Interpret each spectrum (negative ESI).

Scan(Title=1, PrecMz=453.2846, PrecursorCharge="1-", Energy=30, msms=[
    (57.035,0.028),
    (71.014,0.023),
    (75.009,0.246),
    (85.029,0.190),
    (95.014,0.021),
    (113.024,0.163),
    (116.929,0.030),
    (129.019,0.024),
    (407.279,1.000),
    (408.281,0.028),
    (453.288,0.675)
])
No confident match or formula. tR 5.9 min.

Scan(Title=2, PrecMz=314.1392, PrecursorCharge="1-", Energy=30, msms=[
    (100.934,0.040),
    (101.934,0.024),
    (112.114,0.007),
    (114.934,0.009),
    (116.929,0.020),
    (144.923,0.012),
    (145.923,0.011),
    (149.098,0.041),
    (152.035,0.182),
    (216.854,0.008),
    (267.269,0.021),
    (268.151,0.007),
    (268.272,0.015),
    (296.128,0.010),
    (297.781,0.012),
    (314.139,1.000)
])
C18H20NO4-; most likely C18H21NO4 as [M-H]-. No structure assigned. Estimated probability 0.90. tR 5.9 min.
Structure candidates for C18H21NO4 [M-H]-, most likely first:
  Cc1cc([N+](=O)[O-])cc(Cc2cc(C(C)(C)C)ccc2O)c1O (in silico): 0.12
  not listed: 0.88

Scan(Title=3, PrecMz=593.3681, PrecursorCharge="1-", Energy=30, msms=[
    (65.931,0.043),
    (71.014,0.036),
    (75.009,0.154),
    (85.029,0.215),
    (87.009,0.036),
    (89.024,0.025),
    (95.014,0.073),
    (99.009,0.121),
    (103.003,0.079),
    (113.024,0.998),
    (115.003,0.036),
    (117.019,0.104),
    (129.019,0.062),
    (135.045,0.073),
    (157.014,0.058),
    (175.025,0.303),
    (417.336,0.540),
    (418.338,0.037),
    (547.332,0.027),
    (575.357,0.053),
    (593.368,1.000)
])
Composition C33H53O9-; not identified further. Estimated probability 0.98. tR 6.0 min.

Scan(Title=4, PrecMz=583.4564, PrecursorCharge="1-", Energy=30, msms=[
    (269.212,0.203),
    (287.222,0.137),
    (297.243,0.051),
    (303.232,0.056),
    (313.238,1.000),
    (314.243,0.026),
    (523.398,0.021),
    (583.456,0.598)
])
Composition C34H63O7-; not identified further. Estimated probability 0.94. tR 6.1 min.

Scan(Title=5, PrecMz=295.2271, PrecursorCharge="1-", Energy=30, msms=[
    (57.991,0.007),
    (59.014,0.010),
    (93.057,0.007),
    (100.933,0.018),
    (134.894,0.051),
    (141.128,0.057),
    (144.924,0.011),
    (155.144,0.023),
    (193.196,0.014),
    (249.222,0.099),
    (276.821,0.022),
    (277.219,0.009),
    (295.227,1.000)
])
Composition C18H31O3-; not identified further. Likely class: Fatty Acyls. Estimated probability 1.00. tR 6.2 min.

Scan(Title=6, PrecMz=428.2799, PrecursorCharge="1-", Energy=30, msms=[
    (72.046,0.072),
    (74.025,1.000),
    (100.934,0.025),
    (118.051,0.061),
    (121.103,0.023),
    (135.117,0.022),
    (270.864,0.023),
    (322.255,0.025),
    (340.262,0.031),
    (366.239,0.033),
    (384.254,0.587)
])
C26H38NO4-; most likely C26H39NO4 as [M-H]-. No structure assigned. Likely class: Carboxylic acids and derivatives. Estimated probability 0.99. tR 6.0 min.

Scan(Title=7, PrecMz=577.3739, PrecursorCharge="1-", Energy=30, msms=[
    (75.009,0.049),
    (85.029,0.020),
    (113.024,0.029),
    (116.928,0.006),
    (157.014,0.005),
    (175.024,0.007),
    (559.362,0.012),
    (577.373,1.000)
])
C33H53O8-; most likely C33H54O8 as [M-H]-. No structure assigned. Likely class: Steroids and steroid derivatives. Estimated probability 0.96. tR 5.9 min.
Structure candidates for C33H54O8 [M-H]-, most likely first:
  CC(C)CC(=O)CC(C)C1CCC2C3CCC4CC(OC5OC(C(=O)O)C(O)C(O)C5O)CCC4(C)C3CCC12C: 0.05
  CC(CCCC(C)(C)O)C1CCC2C3CC=C4CC(OC5OC(C(=O)O)C(O)C(O)C5O)CCC4(C)C3CCC12C (in silico): 0.05
  not listed: 0.90

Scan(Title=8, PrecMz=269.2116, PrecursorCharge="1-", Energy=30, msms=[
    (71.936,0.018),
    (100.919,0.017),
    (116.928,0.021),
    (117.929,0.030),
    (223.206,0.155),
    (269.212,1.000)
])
Composition C16H29O3-; not identified further. Estimated probability 0.98. tR 6.2 min.

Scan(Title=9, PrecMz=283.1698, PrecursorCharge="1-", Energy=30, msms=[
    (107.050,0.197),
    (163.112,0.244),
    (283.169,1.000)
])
Peaks explained: 163.112 C11H15O-, 107.050 C7H7O-. C19H23O2-; most likely C19H24O2 as [M-H]-. No structure assigned. Likely class: Benzene and substituted derivatives. Estimated probability 0.99. tR 6.0 min.
Structure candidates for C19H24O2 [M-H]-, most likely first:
  Cc1ccc(O)c(Cc2cc(C)cc(C(C)(C)C)c2O)c1: 0.47
  not listed: 0.53

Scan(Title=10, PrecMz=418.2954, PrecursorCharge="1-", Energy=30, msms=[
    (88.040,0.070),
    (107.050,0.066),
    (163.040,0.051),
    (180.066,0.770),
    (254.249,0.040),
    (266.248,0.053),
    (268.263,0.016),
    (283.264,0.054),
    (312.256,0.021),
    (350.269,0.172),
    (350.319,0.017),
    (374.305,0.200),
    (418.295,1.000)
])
Composition C25H40NO4-; not identified further. Likely class: Carboxylic acids and derivatives. Estimated probability 1.00. tR 6.3 min.

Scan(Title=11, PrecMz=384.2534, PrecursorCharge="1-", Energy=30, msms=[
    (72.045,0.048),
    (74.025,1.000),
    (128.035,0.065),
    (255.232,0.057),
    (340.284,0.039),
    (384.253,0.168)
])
Composition C24H34NO3-; not identified further. Likely class: Carboxylic acids and derivatives. Estimated probability 0.97. tR 6.1 min.

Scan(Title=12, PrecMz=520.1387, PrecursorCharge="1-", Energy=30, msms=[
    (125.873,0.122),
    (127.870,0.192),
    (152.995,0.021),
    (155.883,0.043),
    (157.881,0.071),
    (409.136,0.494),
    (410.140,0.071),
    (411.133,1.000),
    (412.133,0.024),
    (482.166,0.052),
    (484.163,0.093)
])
Unknown. tR 6.0 min.

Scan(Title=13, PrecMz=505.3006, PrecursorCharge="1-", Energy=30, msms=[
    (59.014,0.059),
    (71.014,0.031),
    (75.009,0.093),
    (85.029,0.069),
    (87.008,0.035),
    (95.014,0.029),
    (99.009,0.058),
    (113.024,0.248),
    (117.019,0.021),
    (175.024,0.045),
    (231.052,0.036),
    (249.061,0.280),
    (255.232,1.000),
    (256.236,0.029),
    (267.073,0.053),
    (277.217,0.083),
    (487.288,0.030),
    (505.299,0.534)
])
Fragment formulas: 255.232 C16H31O2-, 249.061 C9H13O8-, 113.024 C5H5O3-, 75.009 C2H3O3-. Composition C25H45O10-; not identified further. Likely class: Fatty Acyls. Estimated probability 0.99. tR 6.0 min.

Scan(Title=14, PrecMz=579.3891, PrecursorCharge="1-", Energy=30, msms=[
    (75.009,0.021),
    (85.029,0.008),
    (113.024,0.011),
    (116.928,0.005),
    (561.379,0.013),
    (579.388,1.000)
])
Main product ions: 561.379 C33H53O7-, 113.024 C5H5O3-, 85.029 C4H5O2-, 75.009 C2H3O3-. C33H55O8-; most likely C33H56O8 as [M-H]-. No structure assigned. Likely class: Steroids and steroid derivatives. Estimated probability 0.96. tR 5.9 min.

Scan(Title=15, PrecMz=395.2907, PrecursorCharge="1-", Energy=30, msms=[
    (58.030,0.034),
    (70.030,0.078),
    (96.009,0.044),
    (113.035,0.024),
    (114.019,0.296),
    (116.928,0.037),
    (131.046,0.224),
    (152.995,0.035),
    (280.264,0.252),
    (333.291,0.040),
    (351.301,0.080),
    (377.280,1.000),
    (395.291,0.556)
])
Composition C22H39N2O4-; not identified further. Likely class: Carboxylic acids and derivatives. Estimated probability 1.00. tR 6.1 min.

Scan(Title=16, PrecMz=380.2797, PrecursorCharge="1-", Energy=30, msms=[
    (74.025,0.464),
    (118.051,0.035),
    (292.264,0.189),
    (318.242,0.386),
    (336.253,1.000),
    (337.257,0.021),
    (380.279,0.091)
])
Fragments: 336.253 C20H34NO3-, 318.242 C20H32NO2-, 292.264 C19H34NO-, 74.025 C2H4NO2-. Composition C22H38NO4-; not identified further. Likely class: Carboxylic acids and derivatives. May be an in-source fragment. Estimated probability 1.00. tR 6.1 min.

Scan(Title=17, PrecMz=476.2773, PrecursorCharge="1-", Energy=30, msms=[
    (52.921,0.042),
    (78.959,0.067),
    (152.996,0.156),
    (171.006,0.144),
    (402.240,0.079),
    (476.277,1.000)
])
Assigned ions: 171.006 C3H8O6P-, 152.996 C3H6O5P-. Composition C23H43NO7P-; not identified further. Likely class: Glycerophospholipids. Estimated probability 0.99. tR 6.2 min.

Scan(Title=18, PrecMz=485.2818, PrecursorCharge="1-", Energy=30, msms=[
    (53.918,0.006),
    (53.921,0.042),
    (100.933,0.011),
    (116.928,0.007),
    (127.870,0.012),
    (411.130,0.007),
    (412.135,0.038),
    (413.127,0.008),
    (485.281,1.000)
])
Not annotated. tR 6.0 min.

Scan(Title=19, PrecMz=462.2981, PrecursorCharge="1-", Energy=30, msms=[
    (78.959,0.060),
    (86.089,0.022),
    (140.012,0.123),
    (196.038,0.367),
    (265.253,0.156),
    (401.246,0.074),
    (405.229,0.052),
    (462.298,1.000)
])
Composition C23H45NO6P-; not identified further. Likely class: Glycerophospholipids. Estimated probability 0.99. tR 5.9 min.

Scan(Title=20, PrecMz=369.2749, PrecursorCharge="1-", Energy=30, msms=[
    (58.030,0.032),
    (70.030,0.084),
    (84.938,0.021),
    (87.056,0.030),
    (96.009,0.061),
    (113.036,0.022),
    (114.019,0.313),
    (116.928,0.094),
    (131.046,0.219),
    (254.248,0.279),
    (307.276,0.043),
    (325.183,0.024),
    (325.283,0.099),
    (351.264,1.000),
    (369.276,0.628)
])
Composition C20H37N2O4-; not identified further. Likely class: Carboxylic acids and derivatives. Estimated probability 1.00. tR 6.0 min.

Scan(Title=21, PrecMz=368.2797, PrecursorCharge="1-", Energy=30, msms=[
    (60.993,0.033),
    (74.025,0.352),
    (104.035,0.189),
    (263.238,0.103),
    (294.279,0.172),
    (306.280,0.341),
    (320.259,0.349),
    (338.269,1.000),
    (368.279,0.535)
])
Main product ions: 338.269 C20H36NO3-, 320.259 C20H34NO2-, 306.280 C20H36NO-, 74.025 C2H4NO2-. C21H38NO4-; most likely C21H39NO4 as [M-H]-. No structure assigned. Likely class: Carboxylic acids and derivatives. Estimated probability 1.00. tR 6.3 min.

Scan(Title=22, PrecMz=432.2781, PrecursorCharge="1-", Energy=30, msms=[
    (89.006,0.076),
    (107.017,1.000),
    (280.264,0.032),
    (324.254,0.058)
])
C22H42NO5S-; most likely C22H43NO5S as [M-H]-. No structure assigned. Estimated probability 0.97. tR 6.0 min.
Structure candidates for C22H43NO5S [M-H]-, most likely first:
  CCCCCCCCCCCCCCCC(=O)NC(CSCC(O)CO)C(=O)O: 0.49
  CCCCCCCCCCCCCCCC(=O)NC(CSC(CO)CO)C(=O)O: 0.06
  not listed: 0.45

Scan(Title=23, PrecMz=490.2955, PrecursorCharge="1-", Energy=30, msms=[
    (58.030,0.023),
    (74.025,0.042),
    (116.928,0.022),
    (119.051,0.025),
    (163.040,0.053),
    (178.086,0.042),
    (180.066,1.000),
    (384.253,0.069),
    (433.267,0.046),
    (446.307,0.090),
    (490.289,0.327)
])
C31H40NO4-; most likely C31H41NO4 as [M-H]-. No structure assigned. Likely class: Carboxylic acids and derivatives. Estimated probability 0.99. tR 6.0 min.

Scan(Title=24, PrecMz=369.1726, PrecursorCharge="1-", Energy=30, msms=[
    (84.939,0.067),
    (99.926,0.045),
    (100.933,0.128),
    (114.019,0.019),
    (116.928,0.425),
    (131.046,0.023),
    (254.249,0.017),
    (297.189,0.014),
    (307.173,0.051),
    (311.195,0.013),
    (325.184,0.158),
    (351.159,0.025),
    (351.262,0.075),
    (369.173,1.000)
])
No confident match or formula. tR 6.0 min.

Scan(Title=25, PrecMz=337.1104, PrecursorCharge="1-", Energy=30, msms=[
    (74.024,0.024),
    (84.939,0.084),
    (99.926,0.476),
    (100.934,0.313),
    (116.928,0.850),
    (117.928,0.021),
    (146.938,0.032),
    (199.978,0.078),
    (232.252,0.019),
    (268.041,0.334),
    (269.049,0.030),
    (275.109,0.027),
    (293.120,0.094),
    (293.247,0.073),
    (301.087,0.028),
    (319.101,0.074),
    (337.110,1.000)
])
No confident match or formula. tR 6.0 min.

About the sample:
Source: Mus musculus
Mass spectrometer: Thermo Orbitrap Exploris 120
Preparation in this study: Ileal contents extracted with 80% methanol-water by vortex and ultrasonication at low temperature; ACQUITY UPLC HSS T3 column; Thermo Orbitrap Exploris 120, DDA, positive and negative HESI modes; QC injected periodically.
This injection: time: 8 weeks; strain: C57BL/6J; dose: 24 mg/kg; extract: 80% methanol-water; material: ileal contents; treatment: sodium fluoride (gavage)
Study: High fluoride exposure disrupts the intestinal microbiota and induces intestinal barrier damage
